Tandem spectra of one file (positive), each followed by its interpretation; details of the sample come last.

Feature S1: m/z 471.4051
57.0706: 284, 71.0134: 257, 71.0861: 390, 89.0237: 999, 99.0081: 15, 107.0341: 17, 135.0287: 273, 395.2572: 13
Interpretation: Ion formula C28H55O5+; adduct and structure open. (p = 0.99). Retention 10.3 min.
Peaks:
135.0287 C4H7O5+
89.0237 C3H5O3+
71.0861 C5H11+
71.0134 C3H3O2+
57.0706 C4H9+

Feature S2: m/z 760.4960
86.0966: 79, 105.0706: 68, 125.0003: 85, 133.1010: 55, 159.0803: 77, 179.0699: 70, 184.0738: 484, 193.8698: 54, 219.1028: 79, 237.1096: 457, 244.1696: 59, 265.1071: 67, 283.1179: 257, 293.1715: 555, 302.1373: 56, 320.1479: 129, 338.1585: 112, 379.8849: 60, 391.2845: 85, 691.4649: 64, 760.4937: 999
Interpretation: The ion is best explained as C43H71NO8P+. Retention 9.4 min.
Peaks:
760.4937 precursor
391.2845 C24H39O4+
302.1373 C10H25NO7P+
265.1071 C14H17O5+
244.1696 C16H22NO+
219.1028 C13H15O3+
184.0738 C5H15NO4P+
179.0699 C10H11O3+
159.0803 C11H11O+
133.1010 C10H13+
125.0003 C2H6O4P+
105.0706 C8H9+
86.0966 C5H12N+

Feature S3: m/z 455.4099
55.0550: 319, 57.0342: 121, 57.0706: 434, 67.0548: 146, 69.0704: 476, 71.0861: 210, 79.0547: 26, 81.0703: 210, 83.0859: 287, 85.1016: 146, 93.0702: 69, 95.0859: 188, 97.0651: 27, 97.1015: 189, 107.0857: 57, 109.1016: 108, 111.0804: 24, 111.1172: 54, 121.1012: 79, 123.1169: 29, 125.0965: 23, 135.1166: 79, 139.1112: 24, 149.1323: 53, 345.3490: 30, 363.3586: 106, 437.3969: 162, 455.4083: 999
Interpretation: Level 3: related to MG 24:1, with +CH2 (+14.0157 Da). Formula C28H54O4, [M+H]+. Likely change: one more CH2 (methylated form or homolog). The formula is firmer than the structure. Retention 8.9 min.
Peaks:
455.4083 precursor
149.1323 C11H17+
139.1112 C9H15O+
135.1166 C10H15+
125.0965 C8H13O+
123.1169 C9H15+
121.1012 C9H13+
111.1172 C8H15+
111.0804 C7H11O+
109.1016 C8H13+
107.0857 C8H11+
97.1015 C7H13+
97.0651 C6H9O+
95.0859 C7H11+
93.0702 C7H9+
85.1016 C6H13+
83.0859 C6H11+
81.0703 C6H9+
79.0547 C6H7+
71.0861 C5H11+
69.0704 C5H9+
67.0548 C5H7+
57.0706 C4H9+
57.0342 C3H5O+
55.0550 C4H7+

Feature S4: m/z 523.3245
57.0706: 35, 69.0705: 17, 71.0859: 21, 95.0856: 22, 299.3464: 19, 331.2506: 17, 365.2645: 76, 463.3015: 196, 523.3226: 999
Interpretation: Likely formula C27H48O8 ([M+Na]+, ion C27H48NaO8+). (p = 0.91). Retention 8.7 min.
Peaks:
523.3226 precursor
463.3015 C25H44NaO6+ loss of C2H4O2
331.2506 C18H35O5+
95.0856 C7H11+
71.0859 C5H11+
69.0705 C5H9+
57.0706 C4H9+
Chance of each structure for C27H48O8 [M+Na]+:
2,3-diacetyloxypropyl 12-acetyloxyoctadecanoate, CCCCCCC(CCCCCCCCCCC(=O)OCC(COC(C)=O)OC(C)=O)OC(C)=O (0.27)
CCCCCCCC(CCCCCCCCCC(=O)OCC(COC(C)=O)OC(C)=O)OC(C)=O (0.07)
1,3-diacetyloxypropan-2-yl 10-acetyloxyoctadecanoate, CCCCCCCCC(CCCCCCCCC(=O)OC(COC(C)=O)COC(C)=O)OC(C)=O (0.05)
1,3-diacetyloxypropan-2-yl 9-acetyloxyoctadecanoate, CCCCCCCCCC(CCCCCCCC(=O)OC(COC(C)=O)COC(C)=O)OC(C)=O (0.03)
other (0.58)

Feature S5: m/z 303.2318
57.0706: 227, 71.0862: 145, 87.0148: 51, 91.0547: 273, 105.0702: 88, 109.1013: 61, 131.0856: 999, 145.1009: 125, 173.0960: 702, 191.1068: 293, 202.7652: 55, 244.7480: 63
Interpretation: Ion formula C20H31O2+; adduct and structure open. (p = 1.00). Retention 8.5 min.
Peaks:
191.1068 C12H15O2+
173.0960 C12H13O+
145.1009 C11H13+
131.0856 C10H11+
109.1013 C8H13+
105.0702 C8H9+
91.0547 C7H7+
71.0862 C5H11+
57.0706 C4H9+

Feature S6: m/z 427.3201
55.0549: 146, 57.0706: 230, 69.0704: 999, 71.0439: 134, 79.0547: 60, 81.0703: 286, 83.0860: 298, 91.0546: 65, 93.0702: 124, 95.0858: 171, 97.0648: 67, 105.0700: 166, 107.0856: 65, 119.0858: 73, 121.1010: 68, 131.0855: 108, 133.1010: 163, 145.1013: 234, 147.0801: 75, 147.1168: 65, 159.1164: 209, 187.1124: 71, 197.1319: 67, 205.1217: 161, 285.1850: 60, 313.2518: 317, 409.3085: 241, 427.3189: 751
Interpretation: Ion formula C28H43O3+; adduct and structure open. (p = 1.00). Retention 7.9 min.
Peaks:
427.3189 precursor
409.3085 C28H41O2+ loss of H2O
313.2518 C22H33O+
285.1850 C19H25O2+
205.1217 C13H17O2+
197.1319 C15H17+
187.1124 C13H15O+
159.1164 C12H15+
147.1168 C11H15+
147.0801 C10H11O+
145.1013 C11H13+
133.1010 C10H13+
131.0855 C10H11+
121.1010 C9H13+
119.0858 C9H11+
107.0856 C8H11+
105.0700 C8H9+
97.0648 C6H9O+
95.0858 C7H11+
93.0702 C7H9+
91.0546 C7H7+
83.0860 C6H11+
81.0703 C6H9+
79.0547 C6H7+
69.0704 C5H9+
57.0706 C4H9+
55.0549 C4H7+
Chance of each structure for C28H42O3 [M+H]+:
5,8-Epidioxyergosta-6,9(11),22-trien-3-ol, CC(C)C(C)C=CC(C)C1CCC2C34C=CC5(CC(O)CCC5(C)C3=CCC12C)OO4 (0.11)
other (0.89)

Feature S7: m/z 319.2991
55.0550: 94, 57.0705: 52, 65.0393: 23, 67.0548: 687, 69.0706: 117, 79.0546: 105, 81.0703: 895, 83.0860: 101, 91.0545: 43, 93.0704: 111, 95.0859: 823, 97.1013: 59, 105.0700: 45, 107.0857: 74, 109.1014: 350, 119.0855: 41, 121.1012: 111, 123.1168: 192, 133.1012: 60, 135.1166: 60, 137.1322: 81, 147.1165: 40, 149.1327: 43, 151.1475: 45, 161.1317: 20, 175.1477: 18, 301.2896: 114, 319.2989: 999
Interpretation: Ion formula C22H39O+; adduct and structure open. Class: Fatty Acyls. (p = 1.00). Retention 8.7 min.
Peaks:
319.2989 precursor
301.2896 C22H37+ loss of H2O
151.1475 C11H19+
149.1327 C11H17+
147.1165 C11H15+
137.1322 C10H17+
135.1166 C10H15+
133.1012 C10H13+
123.1168 C9H15+
121.1012 C9H13+
119.0855 C9H11+
109.1014 C8H13+
107.0857 C8H11+
105.0700 C8H9+
97.1013 C7H13+
95.0859 C7H11+
93.0704 C7H9+
91.0545 C7H7+
83.0860 C6H11+
81.0703 C6H9+
79.0546 C6H7+
69.0706 C5H9+
67.0548 C5H7+
57.0705 C4H9+
55.0550 C4H7+

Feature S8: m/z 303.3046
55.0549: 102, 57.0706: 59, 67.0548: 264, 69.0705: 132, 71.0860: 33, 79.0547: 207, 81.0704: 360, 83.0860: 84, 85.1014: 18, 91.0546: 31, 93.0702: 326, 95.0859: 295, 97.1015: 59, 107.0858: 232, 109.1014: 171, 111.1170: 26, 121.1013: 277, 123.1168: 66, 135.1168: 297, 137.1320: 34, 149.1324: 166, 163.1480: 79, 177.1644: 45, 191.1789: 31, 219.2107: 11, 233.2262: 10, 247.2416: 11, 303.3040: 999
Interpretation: Ion formula C22H39+; adduct and structure open. (p = 0.98). Retention 9.2 min.
Peaks:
303.3040 precursor
191.1789 C14H23+
177.1644 C13H21+
163.1480 C12H19+
149.1324 C11H17+
137.1320 C10H17+
135.1168 C10H15+
123.1168 C9H15+
121.1013 C9H13+
111.1170 C8H15+
109.1014 C8H13+
107.0858 C8H11+
97.1015 C7H13+
95.0859 C7H11+
93.0702 C7H9+
91.0546 C7H7+
85.1014 C6H13+
83.0860 C6H11+
81.0704 C6H9+
79.0547 C6H7+
71.0860 C5H11+
69.0705 C5H9+
67.0548 C5H7+
57.0706 C4H9+
55.0549 C4H7+
Chance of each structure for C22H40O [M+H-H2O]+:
2-ethyl-3-[(2Z,5Z)-octadeca-2,5-dienyl]oxirane, CCCCCCCCCCCCC=CCC=CCC1OC1CC (0.05)
CCC=CCC=CCC=CC(O)CCCCCCCCCCC (in silico) (0.03)
2-dodecyl-3-[(2Z,5Z)-octa-2,5-dienyl]oxirane, CCC=CCC=CCC1OC1CCCCCCCCCCCC (0.03)
other (0.89)

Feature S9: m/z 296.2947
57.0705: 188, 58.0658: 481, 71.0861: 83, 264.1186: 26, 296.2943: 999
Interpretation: Ion formula C19H38NO+; adduct and structure open. (p = 1.00). Retention 8.4 min.
Peaks:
296.2943 precursor
71.0861 C5H11+
58.0658 C3H8N+
57.0705 C4H9+

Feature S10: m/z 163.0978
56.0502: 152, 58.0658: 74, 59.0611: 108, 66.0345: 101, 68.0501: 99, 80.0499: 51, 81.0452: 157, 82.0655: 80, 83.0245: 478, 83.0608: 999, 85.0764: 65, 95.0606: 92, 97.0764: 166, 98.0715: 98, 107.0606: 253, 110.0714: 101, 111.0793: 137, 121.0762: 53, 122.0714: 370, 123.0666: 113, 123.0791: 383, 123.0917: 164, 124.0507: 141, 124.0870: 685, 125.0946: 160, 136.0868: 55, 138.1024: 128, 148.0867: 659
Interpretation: Ion formula C8H11N4+; adduct and structure open. (p = 0.91). Retention 10.8 min.
Peaks:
136.0868 C7H10N3+ loss of HCN
124.0870 C6H10N3+ loss of C2HN
123.0917 C7H11N2+ loss of CN2
123.0791 C6H9N3+•
123.0666 C5H7N4+ loss of C3H4
122.0714 C6H8N3+ loss of C2H3N
121.0762 C7H9N2+ loss of CH2N2
110.0714 C5H8N3+ loss of C3H3N
107.0606 C6H7N2+ loss of C2H4N2
98.0715 C4H8N3+ loss of C4H3N
97.0764 C5H9N2+ loss of C3H2N2
95.0606 C5H7N2+ loss of C3H4N2
85.0764 C4H9N2+ loss of C4H2N2
83.0608 C4H7N2+ loss of C4H4N2
82.0655 C5H8N+ loss of C3H3N3
81.0452 C4H5N2+ loss of C4H6N2
80.0499 C5H6N+ loss of C3H5N3
68.0501 C4H6N+ loss of C4H5N3
66.0345 C4H4N+ loss of C4H7N3
59.0611 C2H7N2+
58.0658 C3H8N+
56.0502 C3H6N+
Chance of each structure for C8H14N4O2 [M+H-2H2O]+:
Mebicar, CN1C(=O)N(C)C2C1N(C)C(=O)N2C (0.12)
CC(=NO)C(C)=NN=C(C)C(C)=NO (0.06)
other (0.82)

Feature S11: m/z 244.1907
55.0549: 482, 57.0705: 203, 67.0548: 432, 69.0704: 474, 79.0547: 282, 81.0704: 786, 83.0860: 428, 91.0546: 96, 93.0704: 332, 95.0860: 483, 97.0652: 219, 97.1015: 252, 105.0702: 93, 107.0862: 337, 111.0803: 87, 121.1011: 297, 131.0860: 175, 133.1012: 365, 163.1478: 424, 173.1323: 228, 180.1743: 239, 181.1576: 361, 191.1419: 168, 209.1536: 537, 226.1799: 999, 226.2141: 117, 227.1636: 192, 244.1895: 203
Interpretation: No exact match. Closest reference: Brassylic acid, O=C(O)CCCCCCCCCCCC(=O)O ([M+H]+ 245.1747), shifted by -0.9840 (+HN -O). That gives C13H25NO3 ([M+H]+). Most simply O replaced by NH (such as acid to amide), position undetermined. The link is tentative. Retention 8.3 min.
Peaks:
244.1895 precursor
227.1636 C13H23O3+ loss of NH3
226.1799 C13H24NO2+ loss of H2O
209.1536 C13H21O2+ loss of H2O + NH3
180.1743 C12H22N+ loss of CH2O2 + H2O
173.1323 C13H17+ loss of H9NO3
163.1478 C12H19+ loss of CH7NO3
131.0860 C10H11+
121.1011 C9H13+
111.0803 C7H11O+
107.0862 C8H11+
105.0702 C8H9+
97.1015 C7H13+
97.0652 C6H9O+
95.0860 C7H11+
93.0704 C7H9+
91.0546 C7H7+
83.0860 C6H11+
81.0704 C6H9+
79.0547 C6H7+
69.0704 C5H9+
67.0548 C5H7+
57.0705 C4H9+
55.0549 C4H7+

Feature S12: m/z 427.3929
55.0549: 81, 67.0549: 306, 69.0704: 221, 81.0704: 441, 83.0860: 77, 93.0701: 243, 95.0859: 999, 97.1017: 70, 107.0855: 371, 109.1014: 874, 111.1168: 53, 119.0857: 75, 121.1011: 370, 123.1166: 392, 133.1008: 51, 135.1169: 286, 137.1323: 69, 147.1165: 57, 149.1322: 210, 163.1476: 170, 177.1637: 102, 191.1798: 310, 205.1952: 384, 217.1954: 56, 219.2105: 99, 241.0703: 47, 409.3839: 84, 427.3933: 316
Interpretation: Ion formula C30H51O+; adduct and structure open. Another ion of the same compound would help confirm this. (p = 0.95). Retention 10.7 min.
Peaks:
427.3933 precursor
409.3839 C30H49+ loss of H2O
219.2105 C16H27+
217.1954 C16H25+
205.1952 C15H25+
191.1798 C14H23+
177.1637 C13H21+
163.1476 C12H19+
149.1322 C11H17+
147.1165 C11H15+
137.1323 C10H17+
135.1169 C10H15+
133.1008 C10H13+
123.1166 C9H15+
121.1011 C9H13+
119.0857 C9H11+
111.1168 C8H15+
109.1014 C8H13+
107.0855 C8H11+
97.1017 C7H13+
95.0859 C7H11+
93.0701 C7H9+
83.0860 C6H11+
81.0704 C6H9+
69.0704 C5H9+
67.0549 C5H7+
55.0549 C4H7+

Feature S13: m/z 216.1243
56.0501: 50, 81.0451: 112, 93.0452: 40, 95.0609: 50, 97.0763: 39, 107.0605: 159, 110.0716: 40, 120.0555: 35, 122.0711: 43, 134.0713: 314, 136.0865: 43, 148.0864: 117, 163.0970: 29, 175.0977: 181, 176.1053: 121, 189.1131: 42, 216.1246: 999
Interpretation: Ion formula C11H14N5+; adduct and structure open. (p = 1.00). Retention 10.5 min.
Peaks:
216.1246 precursor
189.1131 C10H13N4+ loss of HCN
176.1053 C9H12N4+•
175.0977 C9H11N4+ loss of C2H3N
148.0864 C8H10N3+ loss of C3H4N2
136.0865 C7H10N3+ loss of C4H4N2
134.0713 C7H8N3+ loss of C4H6N2
122.0711 C6H8N3+ loss of C5H6N2
120.0555 C6H6N3+ loss of C5H8N2
110.0716 C5H8N3+
107.0605 C6H7N2+
97.0763 C5H9N2+
95.0609 C5H7N2+
93.0452 C5H5N2+
81.0451 C4H5N2+
56.0501 C3H6N+

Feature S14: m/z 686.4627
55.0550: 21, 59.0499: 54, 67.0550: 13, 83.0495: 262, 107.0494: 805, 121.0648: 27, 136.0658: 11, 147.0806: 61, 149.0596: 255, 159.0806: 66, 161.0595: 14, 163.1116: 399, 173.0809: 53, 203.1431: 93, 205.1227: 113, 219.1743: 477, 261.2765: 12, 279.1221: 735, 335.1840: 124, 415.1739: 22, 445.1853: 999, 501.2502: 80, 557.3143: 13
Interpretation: Likely formula C40H60O8 ([M+NH4]+, ion C40H64NO8+). Class: Benzene and substituted derivatives. (p = 0.95). Retention 8.8 min.
Peaks:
501.2502 C28H37O8+
445.1853 C24H29O8+
335.1840 C19H27O5+
279.1221 C15H19O5+
219.1743 C15H23O+
205.1227 C13H17O2+
203.1431 C14H19O+
173.0809 C8H13O4+
163.1116 C11H15O+
159.0806 C11H11O+
149.0596 C9H9O2+
147.0806 C10H11O+
107.0494 C7H7O+
83.0495 C5H7O+
59.0499 C3H7O+
Chance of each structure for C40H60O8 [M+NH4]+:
CC(C)(C)c1cc(CCC(=O)OCC2(COC(=O)CCc3cc(C(C)(C)C)c(O)c(C(C)(C)C)c3)COCOC2)cc(C(C)(C)C)c1O (in silico) (0.19)
CC(COC=O)(COC(=O)CCc1cc(C(C)(C)C)c(O)c(C(C)(C)C)c1)COC(=O)CCc1cc(C(C)(C)C)c(O)c(C(C)(C)C)c1 (0.05)
other (0.76)

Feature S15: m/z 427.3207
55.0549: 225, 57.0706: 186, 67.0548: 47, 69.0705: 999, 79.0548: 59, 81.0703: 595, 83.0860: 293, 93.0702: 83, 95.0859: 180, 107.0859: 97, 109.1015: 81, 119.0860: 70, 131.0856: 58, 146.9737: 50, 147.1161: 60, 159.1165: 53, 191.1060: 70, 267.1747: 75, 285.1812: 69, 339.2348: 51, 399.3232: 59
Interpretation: Ion formula C28H43O3+; adduct and structure open. Class: Steroids and steroid derivatives. (p = 1.00). Retention 8.4 min.
Peaks:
339.2348 C23H31O2+ loss of C5H12O
267.1747 C19H23O+
191.1060 C12H15O2+
159.1165 C12H15+
147.1161 C11H15+
131.0856 C10H11+
119.0860 C9H11+
109.1015 C8H13+
107.0859 C8H11+
95.0859 C7H11+
93.0702 C7H9+
83.0860 C6H11+
81.0703 C6H9+
79.0548 C6H7+
69.0705 C5H9+
67.0548 C5H7+
57.0706 C4H9+
55.0549 C4H7+
Chance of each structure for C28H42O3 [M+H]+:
5,8-Epidioxyergosta-6,9(11),22-trien-3-ol, CC(C)C(C)C=CC(C)C1CCC2C34C=CC5(CC(O)CCC5(C)C3=CCC12C)OO4 (0.16)
other (0.84)

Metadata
Acquired on: Q Exactive Plus
Run details: state: GA; material: backyard soil; extract: methanol/dichloromethane/ethyl acetate/acetonitrile 1:1:1:1; method: C18 reverse phase, positive mode, Q Exactive Plus; setting: city: Thomaston
Data set: Universtiy of Oklahoma USA soils 2019
Repository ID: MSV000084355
